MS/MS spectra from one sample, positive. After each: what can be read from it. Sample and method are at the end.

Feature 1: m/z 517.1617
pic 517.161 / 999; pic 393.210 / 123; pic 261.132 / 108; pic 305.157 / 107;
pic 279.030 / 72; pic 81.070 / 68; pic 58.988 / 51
No annotation. Retention 125 s.

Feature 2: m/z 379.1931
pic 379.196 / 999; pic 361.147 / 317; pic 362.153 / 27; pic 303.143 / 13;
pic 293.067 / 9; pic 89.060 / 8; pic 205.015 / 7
No confident match or formula. Retention 124 s.

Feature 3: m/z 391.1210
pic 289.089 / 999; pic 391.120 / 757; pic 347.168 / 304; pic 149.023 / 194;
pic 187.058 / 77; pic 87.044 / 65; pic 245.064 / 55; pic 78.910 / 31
Unassigned. Retention 127 s.

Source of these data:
MS platform: Q Exactive
Method: C18 RP-UHPLC Q Exactive positive
Run type: blank
Title: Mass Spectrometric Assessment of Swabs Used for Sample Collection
Keywords: Swab, metabolomics, GNPS, feces
